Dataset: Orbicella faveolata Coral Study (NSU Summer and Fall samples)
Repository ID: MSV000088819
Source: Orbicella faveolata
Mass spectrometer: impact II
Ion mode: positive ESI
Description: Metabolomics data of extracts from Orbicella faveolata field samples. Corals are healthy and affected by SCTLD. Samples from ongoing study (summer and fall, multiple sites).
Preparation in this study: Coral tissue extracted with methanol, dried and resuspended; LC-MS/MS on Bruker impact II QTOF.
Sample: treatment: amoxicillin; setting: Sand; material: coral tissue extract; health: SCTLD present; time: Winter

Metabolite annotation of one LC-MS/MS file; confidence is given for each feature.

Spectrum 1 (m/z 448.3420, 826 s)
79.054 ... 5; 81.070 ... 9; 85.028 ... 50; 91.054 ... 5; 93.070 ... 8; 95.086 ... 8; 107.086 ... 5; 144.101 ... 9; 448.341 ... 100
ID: Level 3: C27H45NO4 | [M+H]+ | CAR 20:4 or isomer. The chain is known only by its carbons and double bonds. Class: acylcarnitine.
Assigned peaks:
- 448.341 = C27H46NO4+ precursor
- 144.101 = C7H14NO2+
- 107.086 = C8H11+
- 95.086 = C7H11+
- 93.070 = C7H9+
- 91.054 = C7H7+
- 85.028 = C4H5O2+
- 81.070 = C6H9+
- 79.054 = C6H7+

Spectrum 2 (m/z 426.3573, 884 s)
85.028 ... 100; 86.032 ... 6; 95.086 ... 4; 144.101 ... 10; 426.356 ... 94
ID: Ion formula C25H48NO4+; adduct and structure open. Likely class: Fatty Acyls. Estimated probability 1.00.
Assigned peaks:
- 426.356 = C25H48NO4+ precursor
- 85.028 = C4H5O2+

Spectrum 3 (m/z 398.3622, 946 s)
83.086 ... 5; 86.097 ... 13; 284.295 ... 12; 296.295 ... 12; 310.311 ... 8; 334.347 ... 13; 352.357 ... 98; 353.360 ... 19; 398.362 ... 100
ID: C24H48NO3+; most likely C24H47NO3 as [M+H]+. No structure assigned. Likely class: Carboxylic acids and derivatives. Estimated probability 0.98.
Assigned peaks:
- 398.362 = C24H48NO3+ precursor
- 352.357 = C23H46NO+ loss of CH2O2
- 334.347 = C23H44N+ loss of CH2O2 + H2O
- 310.311 = C20H40NO+ loss of C4H8O2
- 296.295 = C19H38NO+
- 284.295 = C18H38NO+
- 86.097 = C5H12N+
- 83.086 = C6H11+

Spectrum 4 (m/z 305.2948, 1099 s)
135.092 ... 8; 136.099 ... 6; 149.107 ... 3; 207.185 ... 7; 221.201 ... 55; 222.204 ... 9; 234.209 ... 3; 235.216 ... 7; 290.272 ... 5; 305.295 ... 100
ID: Ion formula C20H37N2+; adduct and structure open. Estimated probability 0.97.
Assigned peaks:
- 305.295 = C20H37N2+ precursor
- 235.216 = C15H27N2+ loss of C5H10
- 221.201 = C14H25N2+ loss of C6H12
- 207.185 = C13H23N2+ loss of C7H14
- 149.107 = C9H13N2+
- 136.099 = C8H12N2+•
- 135.092 = C8H11N2+

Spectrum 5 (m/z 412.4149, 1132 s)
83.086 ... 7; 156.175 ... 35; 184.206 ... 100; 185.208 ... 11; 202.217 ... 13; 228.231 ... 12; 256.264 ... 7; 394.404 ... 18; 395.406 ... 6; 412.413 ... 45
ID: C26H54NO2+; most likely C26H53NO2 as [M+H]+. No structure assigned. Estimated probability 0.92.
Assigned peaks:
- 412.413 = C26H54NO2+ precursor
- 394.404 = C26H52NO+ loss of H2O
- 256.264 = C16H34NO+
- 228.231 = C14H30NO+
- 202.217 = C12H28NO+
- 184.206 = C12H26N+
- 156.175 = C10H22N+
- 83.086 = C6H11+

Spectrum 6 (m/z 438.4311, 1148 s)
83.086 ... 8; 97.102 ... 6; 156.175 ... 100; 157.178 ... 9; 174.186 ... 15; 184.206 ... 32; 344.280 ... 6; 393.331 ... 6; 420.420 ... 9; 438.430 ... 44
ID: Ion formula C28H56NO2+; adduct and structure open. Estimated probability 0.98.
Assigned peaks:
- 438.430 = C28H56NO2+ precursor
- 420.420 = C28H54NO+ loss of H2O
- 184.206 = C12H26N+
- 174.186 = C10H24NO+
- 156.175 = C10H22N+
- 97.102 = C7H13+
- 83.086 = C6H11+

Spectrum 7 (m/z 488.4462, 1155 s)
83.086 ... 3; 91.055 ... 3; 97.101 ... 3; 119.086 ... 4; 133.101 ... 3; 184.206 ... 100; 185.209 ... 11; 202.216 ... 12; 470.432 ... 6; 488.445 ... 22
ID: Ion formula probably C32H58NO2+. Estimated probability 0.83.
Assigned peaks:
- 488.445 = C32H58NO2+ precursor
- 202.216 = C12H28NO+
- 184.206 = C12H26N+

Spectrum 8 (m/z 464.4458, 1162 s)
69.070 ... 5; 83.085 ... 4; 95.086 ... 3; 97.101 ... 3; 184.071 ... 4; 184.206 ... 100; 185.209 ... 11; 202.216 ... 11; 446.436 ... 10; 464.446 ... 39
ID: Ion formula probably C30H58NO2+. Estimated probability 0.53.
Assigned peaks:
- 464.446 = C30H58NO2+ precursor
- 446.436 = C30H56NO+ loss of H2O
- 202.216 = C12H28NO+
- 184.206 = C12H26N+
- 69.070 = C5H9+

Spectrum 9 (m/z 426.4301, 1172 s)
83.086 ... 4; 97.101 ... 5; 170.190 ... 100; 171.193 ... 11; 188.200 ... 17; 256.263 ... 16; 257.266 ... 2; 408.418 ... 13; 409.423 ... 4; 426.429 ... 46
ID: C27H56NO2+; most likely C27H55NO2 as [M+H]+. No structure assigned. Estimated probability 0.72.
Assigned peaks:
- 426.429 = C27H56NO2+ precursor
- 256.263 = C16H34NO+
- 188.200 = C11H26NO+
- 170.190 = C11H24N+
- 97.101 = C7H13+

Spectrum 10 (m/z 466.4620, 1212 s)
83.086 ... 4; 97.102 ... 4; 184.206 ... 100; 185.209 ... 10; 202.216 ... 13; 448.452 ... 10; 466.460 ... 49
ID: Ion formula C30H60NO2+; adduct and structure open. Estimated probability 0.99.
Assigned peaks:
- 466.460 = C30H60NO2+ precursor
- 448.452 = C30H58NO+ loss of H2O
- 202.216 = C12H28NO+
- 184.206 = C12H26N+
- 97.102 = C7H13+
- 83.086 = C6H11+

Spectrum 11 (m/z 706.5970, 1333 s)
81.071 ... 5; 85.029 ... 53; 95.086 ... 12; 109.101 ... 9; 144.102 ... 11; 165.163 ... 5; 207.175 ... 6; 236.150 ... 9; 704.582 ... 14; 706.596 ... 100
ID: Ion formula probably C43H80NO6+. Estimated probability 0.57.
Assigned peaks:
- 706.596 = C43H80NO6+ precursor
- 236.150 = C10H22NO5+
- 207.175 = C14H23O+
- 165.163 = C12H21+
- 144.102 = C7H14NO2+
- 109.101 = C8H13+
- 95.086 = C7H11+
- 85.029 = C4H5O2+
- 81.071 = C6H9+

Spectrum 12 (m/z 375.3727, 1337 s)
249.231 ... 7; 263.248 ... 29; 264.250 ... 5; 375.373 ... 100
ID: Ion formula C25H47N2+; adduct and structure open. Estimated probability 0.99.
Assigned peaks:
- 375.373 = C25H47N2+ precursor
- 263.248 = C17H31N2+

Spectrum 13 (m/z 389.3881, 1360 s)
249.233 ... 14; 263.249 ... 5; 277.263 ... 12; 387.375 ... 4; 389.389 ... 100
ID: Ion formula C26H49N2+; adduct and structure open. Estimated probability 0.98.
Ranked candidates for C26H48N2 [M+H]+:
- 7% 4-N,4-N-didecylbenzene-1,4-diamine, CCCCCCCCCCN(CCCCCCCCCC)c1ccc(N)cc1
- 6% 1-N,4-N-bis(5-methylnonan-3-yl)benzene-1,4-diamine, CCCCC(C)CC(CC)Nc1ccc(NC(CC)CC(C)CCCC)cc1
- 3% 3,6-didecylbenzene-1,2-diamine, CCCCCCCCCCc1ccc(CCCCCCCCCC)c(N)c1N
- 84% other
Assigned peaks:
- 389.389 = C26H49N2+ precursor
- 277.263 = C18H33N2+
- 263.249 = C17H31N2+
- 249.233 = C16H29N2+
